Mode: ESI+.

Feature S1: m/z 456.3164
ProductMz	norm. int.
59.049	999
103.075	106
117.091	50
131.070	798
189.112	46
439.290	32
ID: Likely formula C21H42O9 ([M+NH4]+, ion C21H46NO9+). Class: Organooxygen compounds. RT = 157 s.
Candidates for C21H42O9 [M+NH4]+, with the chance of each: 0.15 CC(O)COC(C)COC(C)COC(C)COC(C)COC(C)COC(C)C(=O)O (in silico); 0.05 CC(O)COC(C)COC(C)COC(C)COC(C)COC(C)COCCC(=O)O; 0.80 none of these
Annotated peaks: m/z 59.049 C3H7O+; m/z 103.075 C5H11O2+; m/z 117.091 C6H13O2+; m/z 131.070 C6H11O3+; m/z 189.112 C9H17O4+

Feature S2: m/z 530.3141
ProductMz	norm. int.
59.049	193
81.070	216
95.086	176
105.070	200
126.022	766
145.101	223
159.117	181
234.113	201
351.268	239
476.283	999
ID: Likely formula C27H47NO7S ([M+H]+, ion C27H48NO7S+). Class: Steroids and steroid derivatives. RT = 161 s.
Candidates for C27H47NO7S [M+H]+, with the chance of each: 0.15 CC(CCCC(=O)NCCS(=O)(=O)O)C1CCC2C3C(O)CC4CC(O)CCC4(C)C3CC(O)C12C (in silico); 0.03 CCC12C(O)CC3C(C(O)CC4CC(O)CCC43C)C1CCC2C(C)CCC(=O)NCCS(=O)(=O)O; 0.82 none of these
Annotated peaks: m/z 59.049 C3H7O+; m/z 81.070 C6H9+; m/z 95.086 C7H11+; m/z 105.070 C8H9+; m/z 126.022 C2H8NO3S+; m/z 145.101 C11H13+; m/z 159.117 C12H15+; m/z 234.113 C13H16NO3+; m/z 351.268 C25H35O+; m/z 476.283 C27H42NO4S+

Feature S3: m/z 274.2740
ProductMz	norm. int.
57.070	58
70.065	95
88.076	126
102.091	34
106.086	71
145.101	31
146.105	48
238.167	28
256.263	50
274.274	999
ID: Composition C16H36NO2+; not identified further. RT = 162 s.
Annotated peaks: m/z 57.070 C4H9+; m/z 256.263 C16H34NO+; m/z 274.274 C16H36NO2+ (precursor)

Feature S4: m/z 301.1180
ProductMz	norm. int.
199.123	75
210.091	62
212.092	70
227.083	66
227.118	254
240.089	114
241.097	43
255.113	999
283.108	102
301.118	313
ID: Likely formula C16H16N2O4 ([M+H]+, ion C16H17N2O4+). RT = 172 s.
Annotated peaks: m/z 199.123 C13H15N2+; m/z 210.091 C14H12NO+; m/z 212.092 C10H14NO4+; m/z 227.118 C14H15N2O+; m/z 240.089 C14H12N2O2+•; m/z 241.097 C14H13N2O2+; m/z 255.113 C15H15N2O2+; m/z 283.108 C16H15N2O3+; m/z 301.118 C16H17N2O4+ (precursor)

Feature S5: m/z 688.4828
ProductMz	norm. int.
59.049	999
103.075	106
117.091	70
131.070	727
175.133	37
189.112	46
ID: Likely formula C33H66O13 ([M+NH4]+, ion C33H70NO13+). Class: Organooxygen compounds. RT = 172 s.
Candidates for C33H66O13 [M+NH4]+, with the chance of each: 0.10 CC(O)COC(C)COC(C)COC(C)COC(C)COC(C)COC(C)COC(C)COC(C)COC(C)COC(C)C(=O)O (in silico); 0.08 CC(O)COC(C)COC(C)COC(C)COC(C)COC(C)COC(C)COC(C)COC(C)COC(C)COCCC(=O)O; 0.82 none of these
Annotated peaks: m/z 59.049 C3H7O+; m/z 103.075 C5H11O2+; m/z 117.091 C6H13O2+; m/z 131.070 C6H11O3+; m/z 189.112 C9H17O4+

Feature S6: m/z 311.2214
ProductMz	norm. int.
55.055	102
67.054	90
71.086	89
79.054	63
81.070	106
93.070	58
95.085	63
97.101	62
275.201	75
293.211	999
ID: Composition C18H31O4+; not identified further. RT = 175 s.
Annotated peaks: m/z 55.055 C4H7+; m/z 67.054 C5H7+; m/z 71.086 C5H11+; m/z 79.054 C6H7+; m/z 81.070 C6H9+; m/z 93.070 C7H9+; m/z 95.085 C7H11+; m/z 97.101 C7H13+; m/z 275.201 C18H27O2+; m/z 293.211 C18H29O3+

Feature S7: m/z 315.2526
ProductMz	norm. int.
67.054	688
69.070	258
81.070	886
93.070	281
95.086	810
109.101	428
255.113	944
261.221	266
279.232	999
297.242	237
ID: Composition C18H35O4+; not identified further. Class: Fatty Acyls. RT = 177 s.
Annotated peaks: m/z 67.054 C5H7+; m/z 69.070 C5H9+; m/z 81.070 C6H9+; m/z 93.070 C7H9+; m/z 95.086 C7H11+; m/z 109.101 C8H13+; m/z 261.221 C18H29O+; m/z 279.232 C18H31O2+; m/z 297.242 C18H33O3+

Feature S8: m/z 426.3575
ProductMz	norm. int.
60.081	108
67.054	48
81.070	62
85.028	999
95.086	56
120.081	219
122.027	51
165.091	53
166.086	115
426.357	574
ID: Lipid: CAR 18:1 (C25H47NO4, [M+H]+). RT = 179 s.
Annotated peaks: m/z 60.081 C3H10N+; m/z 67.054 C5H7+; m/z 81.070 C6H9+; m/z 85.028 C4H5O2+; m/z 95.086 C7H11+; m/z 120.081 C8H10N+; m/z 165.091 C10H13O2+; m/z 166.086 C9H12NO2+; m/z 426.357 C25H48NO4+ (precursor)

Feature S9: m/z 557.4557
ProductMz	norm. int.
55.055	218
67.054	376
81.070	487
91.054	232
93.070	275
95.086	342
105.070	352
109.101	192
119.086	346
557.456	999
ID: The ion is best explained as C36H61O4+. RT = 180 s.
Annotated peaks: m/z 55.055 C4H7+; m/z 67.054 C5H7+; m/z 81.070 C6H9+; m/z 91.054 C7H7+; m/z 93.070 C7H9+; m/z 95.086 C7H11+; m/z 105.070 C8H9+; m/z 109.101 C8H13+; m/z 119.086 C9H11+; m/z 557.456 C36H61O4+ (precursor)

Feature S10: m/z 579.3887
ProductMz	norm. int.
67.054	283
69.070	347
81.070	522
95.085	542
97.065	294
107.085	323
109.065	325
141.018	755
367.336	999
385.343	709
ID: Composition C33H55O8+; not identified further. RT = 181 s.
Annotated peaks: m/z 67.054 C5H7+; m/z 69.070 C5H9+; m/z 81.070 C6H9+; m/z 95.085 C7H11+; m/z 97.065 C6H9O+; m/z 107.085 C8H11+; m/z 109.065 C7H9O+; m/z 141.018 C6H5O4+; m/z 367.336 C27H43+

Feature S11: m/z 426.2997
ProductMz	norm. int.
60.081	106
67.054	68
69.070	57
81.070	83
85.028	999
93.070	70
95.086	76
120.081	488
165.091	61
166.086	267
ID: Best ion formula, uncertain: C27H40NO3+. This ion alone may not settle the call. RT = 183 s.
Annotated peaks: m/z 60.081 C3H10N+; m/z 67.054 C5H7+; m/z 69.070 C5H9+; m/z 81.070 C6H9+; m/z 85.028 C4H5O2+; m/z 93.070 C7H9+; m/z 95.086 C7H11+; m/z 120.081 C8H10N+; m/z 165.091 C10H13O2+; m/z 166.086 C9H12NO2+

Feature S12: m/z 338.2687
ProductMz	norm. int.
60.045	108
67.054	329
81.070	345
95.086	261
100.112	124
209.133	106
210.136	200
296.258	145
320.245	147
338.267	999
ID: Composition C20H36NO3+; not identified further. RT = 185 s.
Annotated peaks: m/z 60.045 C2H6NO+; m/z 67.054 C5H7+; m/z 81.070 C6H9+; m/z 95.086 C7H11+; m/z 100.112 C6H14N+; m/z 296.258 C18H34NO2+; m/z 338.267 C20H36NO3+ (precursor)

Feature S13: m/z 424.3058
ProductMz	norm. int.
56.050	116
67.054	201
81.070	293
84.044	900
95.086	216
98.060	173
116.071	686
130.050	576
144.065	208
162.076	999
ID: Likely formula C24H41NO5 ([M+H]+, ion C24H42NO5+). RT = 190 s.
Annotated peaks: m/z 56.050 C3H6N+; m/z 67.054 C5H7+; m/z 81.070 C6H9+; m/z 84.044 C4H6NO+; m/z 95.086 C7H11+; m/z 98.060 C5H8NO+; m/z 116.071 C5H10NO2+; m/z 130.050 C5H8NO3+; m/z 144.065 C6H10NO3+; m/z 162.076 C6H12NO4+

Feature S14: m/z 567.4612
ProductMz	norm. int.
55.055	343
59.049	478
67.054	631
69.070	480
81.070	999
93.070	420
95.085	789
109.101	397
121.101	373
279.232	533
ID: Best ion formula, uncertain: C34H63O6+. RT = 191 s.
Annotated peaks: m/z 55.055 C4H7+; m/z 59.049 C3H7O+; m/z 67.054 C5H7+; m/z 69.070 C5H9+; m/z 81.070 C6H9+; m/z 93.070 C7H9+; m/z 95.085 C7H11+; m/z 109.101 C8H13+; m/z 121.101 C9H13+; m/z 279.232 C18H31O2+

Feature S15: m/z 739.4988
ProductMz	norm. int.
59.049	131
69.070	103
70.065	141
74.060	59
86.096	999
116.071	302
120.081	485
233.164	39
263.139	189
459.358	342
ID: Likely formula C42H66N4O7 ([M+H]+, ion C42H67N4O7+). Class: Carboxylic acids and derivatives. RT = 193 s.
Candidates for C42H66N4O7 [M+H]+, with the chance of each: 0.18 CCCCCC=CCC=CCCCCCCCC(=O)NC(C(=O)NC(C(=O)NC(Cc1ccccc1)C(=O)N1CCCC1C(=O)O)C(C)CC)C(C)O (in silico); 0.82 none of these
Annotated peaks: m/z 59.049 C3H7O+; m/z 69.070 C5H9+; m/z 70.065 C4H8N+; m/z 74.060 C3H8NO+; m/z 86.096 C5H12N+; m/z 116.071 C5H10NO2+; m/z 120.081 C8H10N+; m/z 263.139 C14H19N2O3+; m/z 459.358 C28H47N2O3+

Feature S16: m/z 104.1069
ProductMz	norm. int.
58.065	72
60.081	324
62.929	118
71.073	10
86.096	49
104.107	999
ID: Choline, C[N+](C)(C)CCO; C5H14NO, [M]+. No standard was run. Class: Organonitrogen compounds. RT = 322 s.
Candidates for C5H14NO [M]+, with the chance of each: 0.90 Choline, C[N+](C)(C)CCO; 0.10 none of these
Annotated peaks: m/z 58.065 C3H8N+ dimethyliminium; m/z 60.081 C3H10N+ protonated trimethylamine; m/z 86.096 C5H12N+; m/z 104.107 C5H14NO+ (precursor)

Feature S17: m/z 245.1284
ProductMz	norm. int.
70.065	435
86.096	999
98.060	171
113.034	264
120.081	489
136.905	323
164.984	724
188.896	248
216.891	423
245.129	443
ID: Composition C14H17N2O2+; not identified further. RT = 402 s.
Annotated peaks: m/z 70.065 C4H8N+; m/z 86.096 C5H12N+; m/z 98.060 C5H8NO+; m/z 113.034 C4H5N2O2+; m/z 120.081 C8H10N+; m/z 245.129 C14H17N2O2+ (precursor)

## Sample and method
Sample origin: Mus musculus
Instrument: Q Exactive
Study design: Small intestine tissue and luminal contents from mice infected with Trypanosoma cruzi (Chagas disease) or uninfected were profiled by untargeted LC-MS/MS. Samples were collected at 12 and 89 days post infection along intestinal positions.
Treatment: uninfected control
Method: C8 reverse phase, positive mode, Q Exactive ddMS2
Time: 12 days post infection
Material: small intestine contents
Project: Mice GIMap Small-Intestine Positive
Repository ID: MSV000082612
